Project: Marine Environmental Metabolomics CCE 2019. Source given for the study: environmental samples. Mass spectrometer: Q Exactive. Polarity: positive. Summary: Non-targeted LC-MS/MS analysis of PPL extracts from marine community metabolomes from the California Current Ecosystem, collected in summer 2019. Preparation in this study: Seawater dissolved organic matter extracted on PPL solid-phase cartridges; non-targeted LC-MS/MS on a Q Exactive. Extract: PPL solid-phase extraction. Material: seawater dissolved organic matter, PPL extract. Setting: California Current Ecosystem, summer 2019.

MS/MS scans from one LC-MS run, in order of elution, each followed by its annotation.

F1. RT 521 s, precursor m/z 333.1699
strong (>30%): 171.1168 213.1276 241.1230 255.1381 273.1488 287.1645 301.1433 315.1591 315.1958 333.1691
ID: Composition C19H25O5+; not identified further. (p = 1.00).
Peak assignments: 333.1691: C19H25O5+ precursor; 315.1591: C19H23O4+ (H2O lost); 301.1433: C18H21O4+ (CH4O lost); 287.1645: C18H23O3+ (CH2O2 lost); 273.1488: C17H21O3+ (C2H4O2 lost); 255.1381: C17H19O2+ (C2H6O3 lost); 241.1230: C16H17O2+ (C3H8O3 lost); 213.1276: C15H17O+ (C4H8O4 lost); 171.1168: C13H15+ (C6H10O5 lost)

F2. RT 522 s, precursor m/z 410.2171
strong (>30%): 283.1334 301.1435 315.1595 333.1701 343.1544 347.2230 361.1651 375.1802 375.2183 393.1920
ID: Ion C21H32NO7+, likely [M+NH4]+ of C21H28O7; structure open. (p = 0.96).
Peak assignments: 393.1920: C21H29O7+ (NH3 lost); 375.1802: C21H27O6+ (H2O + NH3 lost); 361.1651: C20H25O6+ (CH7NO lost); 343.1544: C20H23O5+ (CH9NO2 lost); 333.1701: C19H25O5+ (C2H7NO2 lost); 315.1595: C19H23O4+ (C2H9NO3 lost); 301.1435: C18H21O4+ (C3H11NO3 lost); 283.1334: C18H19O3+ (C3H13NO4 lost)

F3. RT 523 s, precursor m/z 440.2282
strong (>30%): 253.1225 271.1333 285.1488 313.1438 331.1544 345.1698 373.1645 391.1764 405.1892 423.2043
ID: Ion C22H34NO8+, likely [M+NH4]+ of C22H30O8; structure open. (p = 0.94).
Peak assignments: 423.2043: C22H31O8+ (NH3 lost); 391.1764: C21H27O7+ (CH7NO lost); 373.1645: C21H25O6+ (CH9NO2 lost); 345.1698: C20H25O5+ (C2H9NO3 lost); 331.1544: C19H23O5+ (C3H11NO3 lost); 313.1438: C19H21O4+ (C3H13NO4 lost)

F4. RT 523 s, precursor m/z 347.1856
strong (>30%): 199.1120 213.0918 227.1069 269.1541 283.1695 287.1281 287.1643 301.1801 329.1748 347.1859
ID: Composition C20H27O5+; not identified further. (p = 1.00).
Peak assignments: 347.1859: C20H27O5+ precursor; 329.1748: C20H25O4+ (H2O lost); 301.1801: C19H25O3+ (CH2O2 lost); 287.1643: C18H23O3+ (C2H4O2 lost); 287.1281: C17H19O4+ (C3H8O lost); 283.1695: C19H23O2+ (CH2O2 + H2O lost); 269.1541: C18H21O2+ (C2H6O3 lost); 227.1069: C15H15O2+ (C5H12O3 lost); 213.0918: C14H13O2+ (C6H14O3 lost); 199.1120: C14H15O+ (C6H12O4 lost)

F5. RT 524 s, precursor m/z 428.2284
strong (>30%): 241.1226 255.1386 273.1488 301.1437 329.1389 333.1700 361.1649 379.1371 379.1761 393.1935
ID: Ion C21H34NO8+, likely [M+NH4]+ of C21H30O8; structure open. (p = 0.97).
Peak assignments: 393.1935: C21H29O7+ (H2O + NH3 lost); 379.1761: C20H27O7+ (CH7NO lost); 361.1649: C20H25O6+ (CH9NO2 lost); 333.1700: C19H25O5+ (C2H9NO3 lost); 329.1389: C19H21O5+ (C2H13NO3 lost); 301.1437: C18H21O4+ (C3H13NO4 lost)

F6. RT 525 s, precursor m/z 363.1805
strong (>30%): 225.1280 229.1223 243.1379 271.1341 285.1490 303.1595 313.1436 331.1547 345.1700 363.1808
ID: Composition C20H27O6+; not identified further. (p = 1.00).
Peak assignments: 363.1808: C20H27O6+ precursor; 345.1700: C20H25O5+ (H2O lost); 331.1547: C19H23O5+ (CH4O lost); 313.1436: C19H21O4+ (CH6O2 lost); 303.1595: C18H23O4+ (C2H4O2 lost); 285.1490: C18H21O3+ (C2H6O3 lost); 271.1341: C17H19O3+ (C3H8O3 lost); 243.1379: C16H19O2+ (C4H8O4 lost); 229.1223: C15H17O2+ (C5H10O4 lost); 225.1280: C16H17O+ (C4H10O5 lost)

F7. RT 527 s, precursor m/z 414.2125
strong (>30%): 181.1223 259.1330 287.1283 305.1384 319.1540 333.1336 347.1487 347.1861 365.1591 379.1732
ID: Ion C20H32NO8+, likely [M+NH4]+ of C20H28O8; structure open. (p = 0.97).
Peak assignments: 347.1487: C19H23O6+ (CH9NO2 lost); 333.1336: C18H21O6+ (C2H11NO2 lost); 319.1540: C18H23O5+ (C2H9NO3 lost); 305.1384: C17H21O5+ (C3H11NO3 lost); 287.1283: C17H19O4+ (C3H13NO4 lost); 181.1223: C11H17O2+

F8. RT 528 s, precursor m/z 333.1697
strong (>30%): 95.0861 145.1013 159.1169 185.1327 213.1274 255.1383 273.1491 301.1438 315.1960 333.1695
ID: Composition C19H25O5+; not identified further. (p = 1.00).
Peak assignments: 333.1695: C19H25O5+ precursor; 301.1438: C18H21O4+ (CH4O lost); 273.1491: C17H21O3+ (C2H4O2 lost); 255.1383: C17H19O2+ (C2H6O3 lost); 213.1274: C15H17O+ (C4H8O4 lost); 185.1327: C14H17+ (C5H8O5 lost); 159.1169: C12H15+ (C7H10O5 lost); 145.1013: C11H13+ (C8H12O5 lost); 95.0861: C7H11+

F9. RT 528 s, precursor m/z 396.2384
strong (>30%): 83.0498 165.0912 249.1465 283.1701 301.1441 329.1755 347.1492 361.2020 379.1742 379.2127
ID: Ion C21H34NO6+, likely [M+NH4]+ of C21H30O6; structure open. (p = 0.95).
Peak assignments: 379.2127: C21H31O6+ (NH3 lost); 361.2020: C21H29O5+ (H2O + NH3 lost); 329.1755: C20H25O4+ (CH9NO2 lost); 301.1441: C18H21O4+ (C3H13NO2 lost); 283.1701: C19H23O2+ (C2H11NO4 lost); 165.0912: C10H13O2+; 83.0498: C5H7O+

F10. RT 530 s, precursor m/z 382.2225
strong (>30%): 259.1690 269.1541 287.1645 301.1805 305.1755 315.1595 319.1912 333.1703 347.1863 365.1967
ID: Ion C20H32NO6+, likely [M+NH4]+ of C20H28O6; structure open. (p = 0.97).
Peak assignments: 365.1967: C20H29O6+ (NH3 lost); 347.1863: C20H27O5+ (H2O + NH3 lost); 333.1703: C19H25O5+ (CH7NO lost); 319.1912: C19H27O4+ (CH5NO2 lost); 315.1595: C19H23O4+ (CH9NO2 lost); 305.1755: C18H25O4+ (C2H7NO2 lost); 301.1805: C19H25O3+ (CH7NO3 lost); 287.1645: C18H23O3+ (C2H9NO3 lost); 269.1541: C18H21O2+ (C2H11NO4 lost)

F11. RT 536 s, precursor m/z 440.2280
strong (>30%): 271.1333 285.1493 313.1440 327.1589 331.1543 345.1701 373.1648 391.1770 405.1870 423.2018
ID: Ion C22H34NO8+, likely [M+NH4]+ of C22H30O8; structure open. (p = 0.94).
Peak assignments: 423.2018: C22H31O8+ (NH3 lost); 391.1770: C21H27O7+ (CH7NO lost); 373.1648: C21H25O6+ (CH9NO2 lost); 345.1701: C20H25O5+ (C2H9NO3 lost); 331.1543: C19H23O5+ (C3H11NO3 lost); 327.1589: C20H23O4+ (C2H11NO4 lost); 313.1440: C19H21O4+ (C3H13NO4 lost)

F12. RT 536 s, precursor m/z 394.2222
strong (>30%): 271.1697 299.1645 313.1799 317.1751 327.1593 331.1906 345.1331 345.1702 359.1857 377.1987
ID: Ion C21H32NO6+, likely [M+NH4]+ of C21H28O6; structure open. (p = 0.98).
Peak assignments: 377.1987: C21H29O6+ (NH3 lost); 359.1857: C21H27O5+ (H2O + NH3 lost); 345.1702: C20H25O5+ (CH7NO lost); 331.1906: C20H27O4+ (CH5NO2 lost); 327.1593: C20H23O4+ (CH9NO2 lost); 317.1751: C19H25O4+ (C2H7NO2 lost); 313.1799: C20H25O3+ (CH7NO3 lost); 299.1645: C19H23O3+ (C2H9NO3 lost); 271.1697: C18H23O2+ (C3H9NO4 lost)

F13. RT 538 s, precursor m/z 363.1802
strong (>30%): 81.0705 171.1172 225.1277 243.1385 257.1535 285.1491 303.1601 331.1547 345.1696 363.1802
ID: Composition C20H27O6+; not identified further. (p = 1.00).
Peak assignments: 363.1802: C20H27O6+ precursor; 345.1696: C20H25O5+ (H2O lost); 331.1547: C19H23O5+ (CH4O lost); 303.1601: C18H23O4+ (C2H4O2 lost); 285.1491: C18H21O3+ (C2H6O3 lost); 257.1535: C17H21O2+ (C3H6O4 lost); 243.1385: C16H19O2+ (C4H8O4 lost); 225.1277: C16H17O+ (C4H10O5 lost); 171.1172: C13H15+ (C7H12O6 lost); 81.0705: C6H9+

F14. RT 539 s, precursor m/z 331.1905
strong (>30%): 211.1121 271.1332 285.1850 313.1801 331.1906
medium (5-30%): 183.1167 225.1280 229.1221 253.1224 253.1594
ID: Composition C20H27O4+; not identified further. (p = 0.99).
Peak assignments: 331.1906: C20H27O4+ precursor; 313.1801: C20H25O3+ (H2O lost); 285.1850: C19H25O2+ (CH2O2 lost); 271.1332: C17H19O3+ (C3H8O lost); 253.1594: C18H21O+ (C2H6O3 lost); 253.1224: C17H17O2+ (C3H10O2 lost); 229.1221: C15H17O2+ (C5H10O2 lost); 225.1280: C16H17O+ (C4H10O3 lost); 211.1121: C15H15O+ (C5H12O3 lost); 183.1167: C14H15+ (C6H12O4 lost)

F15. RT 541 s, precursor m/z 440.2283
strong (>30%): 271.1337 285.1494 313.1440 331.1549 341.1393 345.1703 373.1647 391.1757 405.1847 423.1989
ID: Ion C22H34NO8+, likely [M+NH4]+ of C22H30O8; structure open. (p = 0.97).
Peak assignments: 391.1757: C21H27O7+ (CH7NO lost); 373.1647: C21H25O6+ (CH9NO2 lost); 345.1703: C20H25O5+ (C2H9NO3 lost); 341.1393: C20H21O5+ (C2H13NO3 lost); 331.1549: C19H23O5+ (C3H11NO3 lost); 313.1440: C19H21O4+ (C3H13NO4 lost)

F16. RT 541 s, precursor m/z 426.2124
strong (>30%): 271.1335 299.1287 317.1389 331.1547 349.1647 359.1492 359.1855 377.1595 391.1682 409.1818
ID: Ion C21H32NO8+, likely [M+NH4]+ of C21H28O8; structure open. (p = 0.98).
Peak assignments: 377.1595: C20H25O7+ (CH7NO lost); 359.1492: C20H23O6+ (CH9NO2 lost); 349.1647: C19H25O6+ (C2H7NO2 lost); 331.1547: C19H23O5+ (C2H9NO3 lost); 317.1389: C18H21O5+ (C3H11NO3 lost); 299.1287: C18H19O4+ (C3H13NO4 lost)

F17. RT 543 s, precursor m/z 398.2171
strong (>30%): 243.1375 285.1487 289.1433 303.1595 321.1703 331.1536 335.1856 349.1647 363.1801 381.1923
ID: Ion C20H32NO7+, likely [M+NH4]+ of C20H28O7; structure open. (p = 0.91).
Peak assignments: 381.1923: C20H29O7+ (NH3 lost); 363.1801: C20H27O6+ (H2O + NH3 lost); 349.1647: C19H25O6+ (CH7NO lost); 335.1856: C19H27O5+ (CH5NO2 lost); 321.1703: C18H25O5+ (C2H7NO2 lost); 303.1595: C18H23O4+ (C2H9NO3 lost); 289.1433: C17H21O4+ (C3H11NO3 lost); 285.1487: C18H21O3+ (C2H11NO4 lost)

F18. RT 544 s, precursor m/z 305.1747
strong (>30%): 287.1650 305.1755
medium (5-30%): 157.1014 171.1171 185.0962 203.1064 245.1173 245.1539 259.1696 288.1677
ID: Composition C18H25O4+; not identified further. (p = 1.00).
Peak assignments: 305.1755: C18H25O4+ precursor; 287.1650: C18H23O3+ (H2O lost); 259.1696: C17H23O2+ (CH2O2 lost); 245.1539: C16H21O2+ (C2H4O2 lost); 245.1173: C15H17O3+ (C3H8O lost); 203.1064: C13H15O2+ (C5H10O2 lost); 185.0962: C13H13O+ (C5H12O3 lost); 171.1171: C13H15+ (C5H10O4 lost); 157.1014: C12H13+ (C6H12O4 lost)

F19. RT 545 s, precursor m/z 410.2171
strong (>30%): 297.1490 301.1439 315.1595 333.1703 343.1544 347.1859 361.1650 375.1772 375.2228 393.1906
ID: Ion C21H32NO7+, likely [M+NH4]+ of C21H28O7; structure open. (p = 0.98).
Peak assignments: 393.1906: C21H29O7+ (NH3 lost); 361.1650: C20H25O6+ (CH7NO lost); 347.1859: C20H27O5+ (CH5NO2 lost); 343.1544: C20H23O5+ (CH9NO2 lost); 333.1703: C19H25O5+ (C2H7NO2 lost); 315.1595: C19H23O4+ (C2H9NO3 lost); 301.1439: C18H21O4+ (C3H11NO3 lost); 297.1490: C19H21O3+ (C2H11NO4 lost)

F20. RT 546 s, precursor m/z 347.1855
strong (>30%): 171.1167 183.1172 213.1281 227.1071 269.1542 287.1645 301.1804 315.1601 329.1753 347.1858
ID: Composition C20H27O5+; not identified further. (p = 0.99).
Peak assignments: 347.1858: C20H27O5+ precursor; 329.1753: C20H25O4+ (H2O lost); 315.1601: C19H23O4+ (CH4O lost); 301.1804: C19H25O3+ (CH2O2 lost); 287.1645: C18H23O3+ (C2H4O2 lost); 269.1542: C18H21O2+ (C2H6O3 lost); 227.1071: C15H15O2+ (C5H12O3 lost); 213.1281: C15H17O+ (C5H10O4 lost); 183.1172: C14H15+ (C6H12O5 lost); 171.1167: C13H15+ (C7H12O5 lost)

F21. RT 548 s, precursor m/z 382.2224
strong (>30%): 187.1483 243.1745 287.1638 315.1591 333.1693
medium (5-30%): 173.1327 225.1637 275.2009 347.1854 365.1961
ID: Ion C20H32NO6+, likely [M+NH4]+ of C20H28O6; structure open. (p = 0.99).
Peak assignments: 365.1961: C20H29O6+ (NH3 lost); 347.1854: C20H27O5+ (H2O + NH3 lost); 315.1591: C19H23O4+ (CH9NO2 lost); 275.2009: C18H27O2+ (C2H5NO4 lost); 243.1745: C17H23O+ (C3H9NO5 lost); 225.1637: C17H21+ (C3H11NO6 lost); 187.1483: C14H19+ (C6H13NO6 lost); 173.1327: C13H17+

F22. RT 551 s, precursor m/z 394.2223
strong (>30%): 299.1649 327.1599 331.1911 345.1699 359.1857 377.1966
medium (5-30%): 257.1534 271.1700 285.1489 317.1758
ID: Ion C21H32NO6+, likely [M+NH4]+ of C21H28O6; structure open. (p = 0.98).
Peak assignments: 377.1966: C21H29O6+ (NH3 lost); 359.1857: C21H27O5+ (H2O + NH3 lost); 345.1699: C20H25O5+ (CH7NO lost); 331.1911: C20H27O4+ (CH5NO2 lost); 327.1599: C20H23O4+ (CH9NO2 lost); 317.1758: C19H25O4+ (C2H7NO2 lost); 299.1649: C19H23O3+ (C2H9NO3 lost); 285.1489: C18H21O3+ (C3H11NO3 lost); 271.1700: C18H23O2+ (C3H9NO4 lost); 257.1534: C17H21O2+ (C4H11NO4 lost)

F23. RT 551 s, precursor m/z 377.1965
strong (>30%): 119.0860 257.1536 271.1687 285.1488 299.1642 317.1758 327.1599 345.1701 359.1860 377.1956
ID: Composition C21H29O6+; not identified further. Class: Prenol lipids. (p = 1.00).
Peak assignments: 377.1956: C21H29O6+ precursor; 359.1860: C21H27O5+ (H2O lost); 345.1701: C20H25O5+ (CH4O lost); 327.1599: C20H23O4+ (CH6O2 lost); 317.1758: C19H25O4+ (C2H4O2 lost); 299.1642: C19H23O3+ (C2H6O3 lost); 285.1488: C18H21O3+ (C3H8O3 lost); 257.1536: C17H21O2+ (C4H8O4 lost); 119.0860: C9H11+

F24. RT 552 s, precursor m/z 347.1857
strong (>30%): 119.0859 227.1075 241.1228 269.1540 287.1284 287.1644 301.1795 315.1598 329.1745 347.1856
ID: Composition C20H27O5+; not identified further. (p = 1.00).
Peak assignments: 347.1856: C20H27O5+ precursor; 329.1745: C20H25O4+ (H2O lost); 315.1598: C19H23O4+ (CH4O lost); 287.1644: C18H23O3+ (C2H4O2 lost); 287.1284: C17H19O4+ (C3H8O lost); 269.1540: C18H21O2+ (C2H6O3 lost); 241.1228: C16H17O2+ (C4H10O3 lost); 227.1075: C15H15O2+ (C5H12O3 lost); 119.0859: C9H11+

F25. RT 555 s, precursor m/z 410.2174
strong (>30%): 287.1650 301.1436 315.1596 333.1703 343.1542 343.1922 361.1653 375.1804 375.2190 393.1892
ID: Ion C21H32NO7+, likely [M+NH4]+ of C21H28O7; structure open. (p = 0.96).
Peak assignments: 375.1804: C21H27O6+ (H2O + NH3 lost); 361.1653: C20H25O6+ (CH7NO lost); 343.1542: C20H23O5+ (CH9NO2 lost); 333.1703: C19H25O5+ (C2H7NO2 lost); 315.1596: C19H23O4+ (C2H9NO3 lost); 301.1436: C18H21O4+ (C3H11NO3 lost); 287.1650: C18H23O3+ (C3H9NO4 lost)

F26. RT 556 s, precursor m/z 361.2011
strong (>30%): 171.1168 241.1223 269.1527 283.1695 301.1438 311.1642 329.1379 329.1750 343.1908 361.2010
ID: Composition C21H29O5+; not identified further. (p = 0.99).
Peak assignments: 361.2010: C21H29O5+ precursor; 343.1908: C21H27O4+ (H2O lost); 329.1750: C20H25O4+ (CH4O lost); 311.1642: C20H23O3+ (CH6O2 lost); 301.1438: C18H21O4+ (C3H8O lost); 283.1695: C19H23O2+ (C2H6O3 lost); 241.1223: C16H17O2+ (C5H12O3 lost); 171.1168: C13H15+ (C8H14O5 lost)

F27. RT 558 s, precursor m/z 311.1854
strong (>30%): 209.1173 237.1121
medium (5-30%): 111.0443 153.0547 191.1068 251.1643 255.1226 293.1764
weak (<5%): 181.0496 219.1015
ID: Tentative composition C17H27O5+. (p = 0.83).
Peak assignments: 293.1764: C17H25O4+ (H2O lost); 255.1226: C13H19O5+ (C4H8 lost); 251.1643: C15H23O3+ (C2H4O2 lost); 237.1121: C13H17O4+ (C4H10O lost); 209.1173: C12H17O3+ (C5H10O2 lost); 191.1068: C12H15O2+ (C5H12O3 lost); 181.0496: C9H9O4+ (C8H18O lost); 153.0547: C8H9O3+ (C9H18O2 lost); 111.0443: C6H7O2+

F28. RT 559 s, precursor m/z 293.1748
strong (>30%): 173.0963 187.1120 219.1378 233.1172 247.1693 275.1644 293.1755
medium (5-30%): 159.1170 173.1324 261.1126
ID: Composition C17H25O4+; not identified further. (p = 0.99).
Peak assignments: 293.1755: C17H25O4+ precursor; 275.1644: C17H23O3+ (H2O lost); 247.1693: C16H23O2+ (CH2O2 lost); 233.1172: C14H17O3+ (C3H8O lost); 187.1120: C13H15O+ (C4H10O3 lost); 173.1324: C13H17+ (C4H8O4 lost); 173.0963: C12H13O+ (C5H12O3 lost); 159.1170: C12H15+ (C5H10O4 lost)

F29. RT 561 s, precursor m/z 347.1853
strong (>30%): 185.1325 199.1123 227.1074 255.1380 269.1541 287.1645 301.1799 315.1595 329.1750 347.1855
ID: Composition C20H27O5+; not identified further. (p = 1.00).
Peak assignments: 347.1855: C20H27O5+ precursor; 329.1750: C20H25O4+ (H2O lost); 315.1595: C19H23O4+ (CH4O lost); 301.1799: C19H25O3+ (CH2O2 lost); 287.1645: C18H23O3+ (C2H4O2 lost); 269.1541: C18H21O2+ (C2H6O3 lost); 255.1380: C17H19O2+ (C3H8O3 lost); 227.1074: C15H15O2+ (C5H12O3 lost); 199.1123: C14H15O+ (C6H12O4 lost); 185.1325: C14H17+ (C6H10O5 lost)

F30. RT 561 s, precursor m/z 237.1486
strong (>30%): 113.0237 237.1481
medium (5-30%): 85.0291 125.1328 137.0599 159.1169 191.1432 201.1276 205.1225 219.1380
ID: Composition C14H21O3+; not identified further. (p = 1.00).
Peak assignments: 237.1481: C14H21O3+ precursor; 219.1380: C14H19O2+ (H2O lost); 205.1225: C13H17O2+ (CH4O lost); 201.1276: C14H17O+ (2 H2O lost); 191.1432: C13H19O+ (CH2O2 lost); 159.1169: C12H15+ (C2H6O3 lost); 137.0599: C8H9O2+ (C6H12O lost); 125.1328: C9H17+ (C5H4O3 lost); 113.0237: C5H5O3+ (C9H16 lost); 85.0291: C4H5O2+ (C10H16O lost)

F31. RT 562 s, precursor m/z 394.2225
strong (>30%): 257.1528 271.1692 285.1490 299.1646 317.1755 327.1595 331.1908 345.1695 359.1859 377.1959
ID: Ion C21H32NO6+, likely [M+NH4]+ of C21H28O6; structure open. (p = 0.97).
Peak assignments: 377.1959: C21H29O6+ (NH3 lost); 359.1859: C21H27O5+ (H2O + NH3 lost); 345.1695: C20H25O5+ (CH7NO lost); 331.1908: C20H27O4+ (CH5NO2 lost); 327.1595: C20H23O4+ (CH9NO2 lost); 317.1755: C19H25O4+ (C2H7NO2 lost); 299.1646: C19H23O3+ (C2H9NO3 lost); 285.1490: C18H21O3+ (C3H11NO3 lost); 271.1692: C18H23O2+ (C3H9NO4 lost)

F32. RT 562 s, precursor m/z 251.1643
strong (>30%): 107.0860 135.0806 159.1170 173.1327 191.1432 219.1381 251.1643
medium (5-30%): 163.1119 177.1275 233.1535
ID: Ion C15H23O3+, likely [M+H]+ of C15H22O3; structure open. (p = 0.97).
Peak assignments: 251.1643: C15H23O3+ precursor; 233.1535: C15H21O2+ (H2O lost); 219.1381: C14H19O2+ (CH4O lost); 191.1432: C13H19O+ (C2H4O2 lost); 177.1275: C12H17O+ (C3H6O2 lost); 173.1327: C13H17+ (C2H6O3 lost); 163.1119: C11H15O+ (C4H8O2 lost); 159.1170: C12H15+ (C3H8O3 lost); 135.0806: C9H11O+ (C6H12O2 lost); 107.0860: C8H11+ (C7H12O3 lost)

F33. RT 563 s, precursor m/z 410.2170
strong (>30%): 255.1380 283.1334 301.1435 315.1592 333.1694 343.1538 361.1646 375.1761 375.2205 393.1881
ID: Ion C21H32NO7+, likely [M+NH4]+ of C21H28O7; structure open. (p = 0.95).
Peak assignments: 361.1646: C20H25O6+ (CH7NO lost); 343.1538: C20H23O5+ (CH9NO2 lost); 333.1694: C19H25O5+ (C2H7NO2 lost); 315.1592: C19H23O4+ (C2H9NO3 lost); 301.1435: C18H21O4+ (C3H11NO3 lost); 283.1334: C18H19O3+ (C3H13NO4 lost)

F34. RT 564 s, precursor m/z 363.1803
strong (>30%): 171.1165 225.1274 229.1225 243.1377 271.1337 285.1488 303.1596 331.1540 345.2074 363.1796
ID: Ion C20H27O6+, likely [M+H]+ of C20H26O6; structure open. (p = 0.82).
Peak assignments: 363.1796: C20H27O6+ precursor; 331.1540: C19H23O5+ (CH4O lost); 303.1596: C18H23O4+ (C2H4O2 lost); 285.1488: C18H21O3+ (C2H6O3 lost); 271.1337: C17H19O3+ (C3H8O3 lost); 229.1225: C15H17O2+ (C5H10O4 lost); 225.1274: C16H17O+ (C4H10O5 lost); 171.1165: C13H15+ (C7H12O6 lost)

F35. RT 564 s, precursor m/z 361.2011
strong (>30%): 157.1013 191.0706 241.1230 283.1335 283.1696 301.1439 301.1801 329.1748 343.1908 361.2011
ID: Composition C21H29O5+; not identified further. (p = 0.99).
Peak assignments: 361.2011: C21H29O5+ precursor; 343.1908: C21H27O4+ (H2O lost); 329.1748: C20H25O4+ (CH4O lost); 301.1801: C19H25O3+ (C2H4O2 lost); 301.1439: C18H21O4+ (C3H8O lost); 283.1696: C19H23O2+ (C2H6O3 lost); 283.1335: C18H19O3+ (C3H10O2 lost); 241.1230: C16H17O2+ (C5H12O3 lost); 191.0706: C11H11O3+ (C10H18O2 lost); 157.1013: C12H13+

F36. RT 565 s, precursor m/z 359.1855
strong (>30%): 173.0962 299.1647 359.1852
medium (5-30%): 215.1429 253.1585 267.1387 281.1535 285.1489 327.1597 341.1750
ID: Composition C21H27O5+; not identified further. (p = 1.00).
Peak assignments: 359.1852: C21H27O5+ precursor; 341.1750: C21H25O4+ (H2O lost); 327.1597: C20H23O4+ (CH4O lost); 299.1647: C19H23O3+ (C2H4O2 lost); 285.1489: C18H21O3+ (C3H6O2 lost); 281.1535: C19H21O2+ (C2H6O3 lost); 267.1387: C18H19O2+ (C3H8O3 lost); 215.1429: C15H19O+ (C6H8O4 lost); 173.0962: C12H13O+ (C9H14O4 lost)

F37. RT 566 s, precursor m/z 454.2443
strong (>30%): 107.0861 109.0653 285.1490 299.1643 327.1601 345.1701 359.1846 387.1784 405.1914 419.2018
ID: Ion C23H36NO8+, likely [M+NH4]+ of C23H32O8; structure open. (p = 0.95).
Peak assignments: 405.1914: C22H29O7+ (CH7NO lost); 345.1701: C20H25O5+ (C3H11NO3 lost); 327.1601: C20H23O4+ (C3H13NO4 lost); 109.0653: C7H9O+; 107.0861: C8H11+

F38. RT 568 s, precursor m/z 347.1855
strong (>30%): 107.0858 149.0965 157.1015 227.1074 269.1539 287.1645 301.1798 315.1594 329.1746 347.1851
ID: Composition C20H27O5+; not identified further. (p = 1.00).
Peak assignments: 347.1851: C20H27O5+ precursor; 329.1746: C20H25O4+ (H2O lost); 315.1594: C19H23O4+ (CH4O lost); 301.1798: C19H25O3+ (CH2O2 lost); 287.1645: C18H23O3+ (C2H4O2 lost); 269.1539: C18H21O2+ (C2H6O3 lost); 227.1074: C15H15O2+ (C5H12O3 lost); 157.1015: C12H13+ (C8H14O5 lost); 149.0965: C10H13O+ (C10H14O4 lost); 107.0858: C8H11+
